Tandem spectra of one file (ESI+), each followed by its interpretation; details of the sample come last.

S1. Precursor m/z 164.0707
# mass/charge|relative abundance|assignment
79.054|20|C6H7+ (C3H3NO2 lost)
91.054|10|C7H7+ (C2H3NO2 lost)
93.070|9|C7H9+ (C2HNO2 lost)
105.070|15|C8H9+ (CHNO2 lost)
117.070|12|
119.086|16|
123.044|44|C7H7O2+ (C2H3N lost)
145.065|9|
147.044|32|C9H7O2+ (NH3 lost)
164.070|100|C9H10NO2+ precursor
Result: Ion formula probably C9H10NO2+. Estimated probability 0.78. RT 128 s.

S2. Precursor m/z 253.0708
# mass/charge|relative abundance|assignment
81.070|14|C6H9+ (C6H4O6 lost)
120.058|33|C8H8O+•
123.117|20|
189.055|35|C11H9O3+ (CH2O2 + H2O lost)
193.050|93|C10H9O4+ (C2H4O2 lost)
202.107|19|
212.128|20|
217.050|100|C12H9O4+ (2 H2O lost)
231.061|14|
235.060|61|C12H11O5+ (H2O lost)
Result: Likely formula C12H12O6 ([M+H]+, ion C12H13O6+). Estimated probability 0.96. RT 130 s.
Structure candidates for C12H12O6 [M+H]+, most likely first: CC1(O)CC(=O)c2c(CC(=O)O)cc(O)cc2O1 (in silico): 0.12; none of these: 0.88

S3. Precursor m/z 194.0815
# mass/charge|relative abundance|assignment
81.070|37|C6H9+ (C4H3NO3 lost)
95.049|28|C6H7O+ (C4H5NO2 lost)
97.029|22|C5H5O2+ (C5H7NO lost)
109.065|38|C7H9O+ (C3H3NO2 lost)
123.044|31|C7H7O2+ (C3H5NO lost)
133.065|16|C9H9O+ (CH3NO2 lost)
137.060|100|C8H9O2+ (C2H3NO lost)
151.076|17|C9H11O2+ (HNCO lost)
178.086|30|
179.070|14|
Result: The ion is C10H12NO3+. Estimated probability 0.96. RT 129 s.

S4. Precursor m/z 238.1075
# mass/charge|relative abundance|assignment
95.049|6|C6H7O+ (C6H9NO3 lost)
150.091|16|C9H12NO+ (C3H4O3 lost)
153.091|9|C9H13O2+ (C3H3NO2 lost)
179.070|6|C10H11O3+ (C2H5NO lost)
192.102|12|C11H14NO2+ (CH2O2 lost)
196.097|6|C10H14NO3+ (C2H2O lost)
197.081|14|C10H13O4+ (C2H3N lost)
198.113|100|
219.065|12|
238.108|13|C12H16NO4+ precursor
Result: The ion is C12H16NO4+. Estimated probability 0.98. RT 129 s.

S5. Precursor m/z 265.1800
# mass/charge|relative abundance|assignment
69.070|4|C5H9+ (C11H16O3 lost)
72.081|4|
81.070|6|C6H9+ (C10H16O3 lost)
95.086|7|C7H11+ (C9H14O3 lost)
99.044|100|C5H7O2+ (C11H18O lost)
109.101|4|
147.117|4|
247.169|5|C16H23O2+ (H2O lost)
247.242|4|
265.179|9|C16H25O3+ precursor
Result: Ion formula probably C16H25O3+. Estimated probability 0.78. RT 130 s.

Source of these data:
Sample origin: Alternaria
Mass spectrometer: Q Exactive
Material: fungal culture extract
Extract: ethyl acetate
Method: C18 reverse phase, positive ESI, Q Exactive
Time: 3 weeks
Study: Chemical and Genetic Fungal Diversity
Repository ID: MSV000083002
